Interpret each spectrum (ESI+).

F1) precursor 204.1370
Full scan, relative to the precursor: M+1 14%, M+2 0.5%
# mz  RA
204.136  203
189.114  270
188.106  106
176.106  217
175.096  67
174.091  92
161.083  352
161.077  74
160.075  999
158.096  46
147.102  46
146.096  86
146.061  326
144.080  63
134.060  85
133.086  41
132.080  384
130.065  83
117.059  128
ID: Likely formula C13H17NO ([M+H]+, ion C13H18NO+). Confidence 0.73. Elutes at 6.7 min. CE 15.
Structure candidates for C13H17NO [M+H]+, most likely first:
0.21 5-ethoxy-2,3,3-trimethylindole, CCOc1ccc2c(c1)C(C)(C)C(C)=N2
0.79 other

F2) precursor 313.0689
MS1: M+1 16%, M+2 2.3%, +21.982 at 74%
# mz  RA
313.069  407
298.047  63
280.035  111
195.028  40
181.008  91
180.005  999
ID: Likely formula C17H12O6 ([M+H]+, ion C17H13O6+). Confidence 0.99. Elutes at 7.0 min. CE 15.
Structure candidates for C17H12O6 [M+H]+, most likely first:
0.18 Betavulgarin, COc1c2c(cc3occ(-c4ccccc4O)c(=O)c13)OCO2
0.05 Irisone A, COc1ccccc1-c1coc2cc3c(c(O)c2c1=O)OCO3
0.04 COc1c2c(cc3oc(-c4ccccc4O)cc(=O)c13)OCO2 (in silico)
0.73 other

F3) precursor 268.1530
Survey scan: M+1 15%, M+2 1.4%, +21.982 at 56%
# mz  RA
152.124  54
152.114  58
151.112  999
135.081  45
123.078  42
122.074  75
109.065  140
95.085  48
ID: The ion is C14H22NO4+. Confidence 0.90. Elutes at 7.2 min. CE 15.

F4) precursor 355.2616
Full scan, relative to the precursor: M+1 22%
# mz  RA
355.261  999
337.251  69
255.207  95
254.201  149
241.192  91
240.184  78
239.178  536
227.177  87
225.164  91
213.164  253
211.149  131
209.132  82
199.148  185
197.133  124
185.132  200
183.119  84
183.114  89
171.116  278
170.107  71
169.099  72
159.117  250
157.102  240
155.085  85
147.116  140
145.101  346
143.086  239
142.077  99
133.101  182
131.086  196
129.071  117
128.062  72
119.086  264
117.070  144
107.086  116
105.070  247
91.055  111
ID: The ion is C24H35O2+. Confidence 1.00. Elutes at 7.4 min. CE 15.

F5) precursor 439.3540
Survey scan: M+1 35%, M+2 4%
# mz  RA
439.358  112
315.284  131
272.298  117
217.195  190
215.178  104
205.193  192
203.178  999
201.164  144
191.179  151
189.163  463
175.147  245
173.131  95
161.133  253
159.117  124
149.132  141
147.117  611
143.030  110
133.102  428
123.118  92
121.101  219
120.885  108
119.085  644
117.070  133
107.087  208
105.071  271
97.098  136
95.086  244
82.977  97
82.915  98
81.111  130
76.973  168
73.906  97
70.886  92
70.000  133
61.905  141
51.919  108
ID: The ion is C30H47O2+. Confidence 0.95. Elutes at 7.9 min. CE 15.
Structure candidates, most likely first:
0.05 Ursolic acid (Malol), CC1CC(C(=O)O)C2CCC3(C)C(=CCC4C5(C)CCC(O)C(C)(C)C5CCC43C)C2C1C as [M+H-H2O]+
0.04 Oleanolic acid, CC1(C)CCC2(C(=O)O)CCC3(C)C(=CCC4C5(C)CCC(O)C(C)(C)C5CCC43C)C2C1 as [M+H-H2O]+
0.04 CC1CCC2(C(=O)O)CCC3(C)C(=CCC4C5(C)CC=CC(C)(C)C5CCC43C)C2C1C as [M+H]+
0.04 Dulcioic acid, CC1C(C(=O)O)CCC2(C)CCC3(C)C(=CCC4C5(C)CCC(O)C(C)(C)C5CCC43C)C12 as [M+H-H2O]+
0.83 other

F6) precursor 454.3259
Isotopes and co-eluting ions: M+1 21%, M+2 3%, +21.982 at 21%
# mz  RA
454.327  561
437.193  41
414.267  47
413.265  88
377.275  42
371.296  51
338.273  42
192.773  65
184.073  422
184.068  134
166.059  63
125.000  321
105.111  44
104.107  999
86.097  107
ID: The ion is C22H49NO6P+. Likely class: Glycerophospholipids. Confidence 0.98. Elutes at 8.3 min. CE 15.

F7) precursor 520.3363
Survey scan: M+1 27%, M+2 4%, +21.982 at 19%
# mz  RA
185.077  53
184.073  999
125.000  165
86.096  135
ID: LPC 18:2, C26H50NO7P, [M+H]+ (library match). Belongs to lysophosphatidylcholine. Elutes at 8.3 min. CE 15.

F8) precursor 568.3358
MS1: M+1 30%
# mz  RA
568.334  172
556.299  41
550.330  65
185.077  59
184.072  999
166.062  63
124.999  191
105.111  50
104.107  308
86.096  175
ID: lysophosphatidylcholine; LPC 22:6; C30H50NO7P; [M+H]+. Elutes at 8.4 min. CE 15.

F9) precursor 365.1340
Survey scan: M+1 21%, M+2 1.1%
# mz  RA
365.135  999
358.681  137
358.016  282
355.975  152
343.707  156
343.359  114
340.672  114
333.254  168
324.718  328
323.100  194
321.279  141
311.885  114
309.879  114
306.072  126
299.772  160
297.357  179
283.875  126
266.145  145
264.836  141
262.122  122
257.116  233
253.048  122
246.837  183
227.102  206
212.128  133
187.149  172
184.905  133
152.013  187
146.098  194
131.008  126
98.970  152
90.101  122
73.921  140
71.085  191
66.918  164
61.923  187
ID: Not annotated. Elutes at 8.6 min. CE 15.

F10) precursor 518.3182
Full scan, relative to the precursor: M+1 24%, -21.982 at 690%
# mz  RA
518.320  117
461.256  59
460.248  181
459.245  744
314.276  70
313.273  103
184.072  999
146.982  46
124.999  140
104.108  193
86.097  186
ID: The ion is C24H50NNaO7P+. Likely class: Glycerophospholipids. Confidence 1.00. Elutes at 8.7 min. CE 15.

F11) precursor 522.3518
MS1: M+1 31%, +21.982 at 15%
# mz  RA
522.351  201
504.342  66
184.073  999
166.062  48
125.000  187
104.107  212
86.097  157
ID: Fragments are those of a lysophosphatidylcholine. Mass fits LPC 18:1, C26H52NO7P, as [M+H]+. Elutes at 8.8 min. CE 15.

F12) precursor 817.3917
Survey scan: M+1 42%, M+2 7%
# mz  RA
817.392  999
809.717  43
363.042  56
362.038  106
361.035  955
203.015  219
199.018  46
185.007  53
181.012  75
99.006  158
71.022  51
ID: Likely formula C41H62O15 ([M+Na]+, ion C41H62NaO15+). Confidence 0.90. Elutes at 8.8 min. CE 15.
Structure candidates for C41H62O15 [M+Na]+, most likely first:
0.60 Betavulgaroside IV, CC1(C)CCC2(C(=O)O)CCC3(C)C(=CCC4C5(C)CCC(OC6OC(C(=O)O)C(O)C(OC(OCC(=O)O)C(O)C(=O)O)C6O)C(C)(C)C5CCC43C)C2C1
0.40 other

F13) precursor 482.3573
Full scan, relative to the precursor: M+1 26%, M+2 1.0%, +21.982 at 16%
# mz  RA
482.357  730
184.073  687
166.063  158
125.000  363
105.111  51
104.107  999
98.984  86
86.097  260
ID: [M+H]+ of LPC O-16:0, C24H52NO6P; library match, given at the level the spectrum supports. Belongs to ether lysophosphatidylcholine. Elutes at 8.8 min. CE 15.

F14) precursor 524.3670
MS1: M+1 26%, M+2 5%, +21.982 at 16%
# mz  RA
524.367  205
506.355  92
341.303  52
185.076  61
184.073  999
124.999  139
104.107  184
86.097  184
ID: [M+H]+ of LPC 18:0, C26H54NO7P (rule-based lipid annotation). Elutes at 9.2 min. CE 15.

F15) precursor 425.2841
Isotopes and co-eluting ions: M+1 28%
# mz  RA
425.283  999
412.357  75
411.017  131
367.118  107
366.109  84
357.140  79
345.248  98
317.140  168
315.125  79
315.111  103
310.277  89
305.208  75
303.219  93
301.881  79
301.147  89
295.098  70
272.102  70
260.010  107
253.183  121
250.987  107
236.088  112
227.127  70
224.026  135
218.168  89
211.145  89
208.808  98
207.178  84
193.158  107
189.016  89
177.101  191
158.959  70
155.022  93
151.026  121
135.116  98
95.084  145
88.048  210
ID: Unassigned. Elutes at 9.5 min. CE 15.

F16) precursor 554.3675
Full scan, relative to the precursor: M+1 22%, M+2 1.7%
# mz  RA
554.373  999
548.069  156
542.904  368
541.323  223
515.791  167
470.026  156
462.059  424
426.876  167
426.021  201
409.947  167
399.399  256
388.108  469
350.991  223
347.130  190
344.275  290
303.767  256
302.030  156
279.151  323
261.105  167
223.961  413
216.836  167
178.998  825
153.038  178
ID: No confident match or formula. Elutes at 10.4 min. CE 15.

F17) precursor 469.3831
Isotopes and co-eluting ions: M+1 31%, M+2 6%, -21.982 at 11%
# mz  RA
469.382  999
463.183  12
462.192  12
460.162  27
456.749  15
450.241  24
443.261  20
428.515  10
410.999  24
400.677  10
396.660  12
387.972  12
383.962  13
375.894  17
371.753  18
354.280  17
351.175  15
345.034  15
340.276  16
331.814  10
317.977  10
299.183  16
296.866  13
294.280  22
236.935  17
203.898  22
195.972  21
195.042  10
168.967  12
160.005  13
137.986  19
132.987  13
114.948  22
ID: No confident match or formula. Elutes at 10.6 min. CE 15.

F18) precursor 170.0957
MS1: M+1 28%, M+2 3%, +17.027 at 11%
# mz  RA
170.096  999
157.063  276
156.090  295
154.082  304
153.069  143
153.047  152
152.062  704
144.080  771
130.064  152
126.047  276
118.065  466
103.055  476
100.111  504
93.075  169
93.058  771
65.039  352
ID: The ion is C12H12N+. Confidence 0.92. Elutes at 11.1 min. CE 15.

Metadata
Instrument: Waters SYNAPT G2-S
